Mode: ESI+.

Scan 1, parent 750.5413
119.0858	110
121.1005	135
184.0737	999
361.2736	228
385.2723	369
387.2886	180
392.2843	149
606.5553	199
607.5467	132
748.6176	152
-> Ion formula probably C43H77NO7P+. Likely class: Glycerophospholipids. Confidence 0.59. Retention time: 802 s.
Fragment ions: 607.5467: C42H71O2+ (CH6NO5P lost) | 387.2886: C25H39O3+ | 361.2736: C23H37O3+ | 121.1005: C9H13+ | 119.0858: C9H11+

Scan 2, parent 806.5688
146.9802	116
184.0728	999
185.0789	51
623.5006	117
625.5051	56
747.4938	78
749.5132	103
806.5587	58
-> Ion C46H81NO8P+, likely [M+H]+ of C46H80NO8P; structure open. Likely class: Glycerophospholipids. Confidence 0.91. Retention time: 815 s.
Fragment ions: 806.5587: C46H81NO8P+ precursor | 749.5132: C43H74O8P+ (C3H7N lost) | 747.4938: C43H72O8P+ (C3H9N lost) | 184.0728: C5H15NO4P+

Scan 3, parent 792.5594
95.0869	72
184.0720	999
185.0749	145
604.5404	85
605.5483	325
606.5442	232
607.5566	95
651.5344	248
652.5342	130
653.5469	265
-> The ion is C45H79NO8P+. Likely class: Glycerophospholipids. Confidence 0.97. Retention time: 816 s.
Fragment ions: 653.5469: C43H73O4+ (C2H6NO4P lost) | 651.5344: C43H71O4+ (C2H8NO4P lost) | 606.5442: C38H72NO4+ (C7H7O4P lost) | 605.5483: C39H73O4+ (C6H6NO4P lost) | 184.0720: C5H15NO4P+

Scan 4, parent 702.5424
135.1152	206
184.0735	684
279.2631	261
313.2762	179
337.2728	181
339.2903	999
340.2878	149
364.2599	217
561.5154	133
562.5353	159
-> The ion is C39H77NO7P+. Likely class: Glycerophospholipids. Confidence 1.00. Retention time: 823 s.
Fragment ions: 562.5353: C33H73NO3P+ (C6H4O4 lost) | 339.2903: C21H39O3+ | 337.2728: C21H37O3+ | 184.0735: C5H15NO4P+ | 135.1152: C10H15+

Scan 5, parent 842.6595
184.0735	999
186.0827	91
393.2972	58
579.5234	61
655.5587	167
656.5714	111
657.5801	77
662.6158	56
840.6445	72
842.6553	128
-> phosphatidylcholine; PC 40:2; C48H92NO8P; [M+H]+. Retention time: 680 s.
Fragment ions: 842.6553: C48H93NO8P+ precursor | 657.5801: C43H77O4+ (C5H16NO4P lost) | 656.5714: C39H79NO4P+ (C9H14O4 lost) | 393.2972: C24H41O4+ | 184.0735: C5H15NO4P+

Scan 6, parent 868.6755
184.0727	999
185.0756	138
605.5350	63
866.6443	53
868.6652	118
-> Ion C50H95NO8P+, likely [M+H]+ of C50H94NO8P; structure open. Likely class: Glycerophospholipids. Confidence 0.96. Retention time: 793 s.
Fragment ions: 184.0727: C5H15NO4P+

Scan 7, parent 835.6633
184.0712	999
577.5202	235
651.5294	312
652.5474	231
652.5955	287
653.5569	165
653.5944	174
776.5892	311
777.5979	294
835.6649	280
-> The ion is C47H93N2NaO6P+. Confidence 0.98. Retention time: 739 s.
Fragment ions: 835.6649: C47H93N2NaO6P+ precursor | 776.5892: C44H84NNaO6P+ (C3H9N lost)

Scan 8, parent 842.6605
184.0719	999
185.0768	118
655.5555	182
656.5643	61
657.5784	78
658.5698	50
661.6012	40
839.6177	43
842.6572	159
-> Lipid: PC 40:2 (C48H92NO8P, [M+H]+). Retention time: 732 s.
Fragment ions: 842.6572: C48H93NO8P+ precursor | 658.5698: C42H76NO4+ (C6H17O4P lost) | 657.5784: C43H77O4+ (C5H16NO4P lost) | 184.0719: C5H15NO4P+

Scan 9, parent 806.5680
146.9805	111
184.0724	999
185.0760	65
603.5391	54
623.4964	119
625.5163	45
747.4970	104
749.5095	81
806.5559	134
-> Ion C46H81NO8P+, likely [M+H]+ of C46H80NO8P; structure open. Likely class: Glycerophospholipids. Confidence 0.92. Retention time: 809 s.
Fragment ions: 749.5095: C43H74O8P+ (C3H7N lost) | 747.4970: C43H72O8P+ (C3H9N lost) | 184.0724: C5H15NO4P+

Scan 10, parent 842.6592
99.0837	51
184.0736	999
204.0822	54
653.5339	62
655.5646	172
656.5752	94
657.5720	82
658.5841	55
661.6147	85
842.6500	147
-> phosphatidylcholine; PC 40:2; C48H92NO8P; [M+H]+. Retention time: 687 s.
Fragment ions: 661.6147: C43H81O4+ (C5H12NO4P lost) | 658.5841: C39H81NO4P+ (C9H12O4 lost) | 184.0736: C5H15NO4P+

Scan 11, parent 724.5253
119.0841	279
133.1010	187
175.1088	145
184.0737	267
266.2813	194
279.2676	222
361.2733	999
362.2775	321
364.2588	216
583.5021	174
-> The ion is C41H75NO7P+. Likely class: Glycerophospholipids. Confidence 0.98. Retention time: 799 s.
Fragment ions: 364.2588: C18H39NO4P+ | 361.2733: C23H37O3+ | 279.2676: C19H35O+ | 266.2813: C18H36N+ | 133.1010: C10H13+ | 119.0841: C9H11+

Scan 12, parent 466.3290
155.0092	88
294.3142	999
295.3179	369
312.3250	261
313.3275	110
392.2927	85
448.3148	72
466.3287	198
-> Ion C23H49NO6P+, likely [M+H]+ of C23H48NO6P; structure open. Likely class: Glycerophospholipids. Confidence 0.98. Retention time: 575 s.
Fragment ions: 466.3287: C23H49NO6P+ precursor | 448.3148: C23H47NO5P+ (H2O lost) | 392.2927: C20H43NO4P+ (C3H6O2 lost) | 312.3250: C20H42NO+ (C3H7O5P lost) | 294.3142: C20H40N+ (C3H9O6P lost) | 155.0092: C3H8O5P+
Possible structures for C23H48NO6P [M+H]+ (probability): CCCCCCCCC=CCCCCCCCCNCCOP(=O)(O)OCC(O)CO (in silico): 0.09 | something else: 0.91

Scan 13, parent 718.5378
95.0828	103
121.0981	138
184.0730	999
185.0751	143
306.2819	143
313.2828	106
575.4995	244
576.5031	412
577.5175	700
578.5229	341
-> The ion is C39H77NO8P+. Likely class: Glycerophospholipids. Confidence 0.99. Retention time: 810 s.
Fragment ions: 577.5175: C37H69O4+ (C2H8NO4P lost) | 575.4995: C37H67O4+ (C2H10NO4P lost) | 184.0730: C5H15NO4P+

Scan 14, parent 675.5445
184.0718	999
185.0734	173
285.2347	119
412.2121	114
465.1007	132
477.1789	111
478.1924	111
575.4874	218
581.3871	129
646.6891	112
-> Lipid: SM 32:1;O2 (C37H75N2O6P, [M+H]+). Retention time: 711 s.
Fragment ions: 575.4874: C32H68N2O4P+ (C5H8O2 lost) | 184.0718: C5H15NO4P+

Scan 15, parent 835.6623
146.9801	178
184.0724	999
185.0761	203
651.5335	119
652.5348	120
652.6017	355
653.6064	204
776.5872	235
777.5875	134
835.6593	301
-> The ion is C47H93N2NaO6P+. Likely class: Sphingolipids. Confidence 0.93. Retention time: 771 s.
Fragment ions: 835.6593: C47H93N2NaO6P+ precursor | 777.5875: C43H83N2NaO6P+ (C4H10 lost) | 776.5872: C44H84NNaO6P+ (C3H9N lost)

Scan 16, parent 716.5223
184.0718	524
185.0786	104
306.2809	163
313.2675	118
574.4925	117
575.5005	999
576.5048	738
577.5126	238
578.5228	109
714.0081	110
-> The ion is C39H75NO8P+. Likely class: Glycerophospholipids. Confidence 0.99. Retention time: 789 s.
Fragment ions: 575.5005: C37H67O4+ (C2H8NO4P lost) | 574.4925: C33H69NO4P+ (C6H6O4 lost) | 306.2809: C20H36NO+ | 184.0718: C5H15NO4P+

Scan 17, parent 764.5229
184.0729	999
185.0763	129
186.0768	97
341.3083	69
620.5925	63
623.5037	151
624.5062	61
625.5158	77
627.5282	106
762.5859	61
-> The ion is C43H75NO8P+. Likely class: Glycerophospholipids. Confidence 0.99. Retention time: 783 s.
Fragment ions: 625.5158: C41H69O4+ (C2H6NO4P lost) | 623.5037: C41H67O4+ (C2H8NO4P lost) | 184.0729: C5H15NO4P+

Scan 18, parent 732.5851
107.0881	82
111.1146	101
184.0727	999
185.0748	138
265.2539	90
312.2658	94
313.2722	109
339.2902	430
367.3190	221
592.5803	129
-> Lipid: PC O-33:1 (C41H82NO7P, [M+H]+). Retention time: 709 s.
Fragment ions: 367.3190: C23H43O3+ | 339.2902: C21H39O3+ | 313.2722: C19H37O3+ | 312.2658: C22H34N+ | 265.2539: C18H33O+ | 184.0727: C5H15NO4P+

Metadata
Organism or sample type: Homo sapiens
MS platform: maXis
Run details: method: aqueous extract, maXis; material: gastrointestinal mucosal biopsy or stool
Title: Human dataset
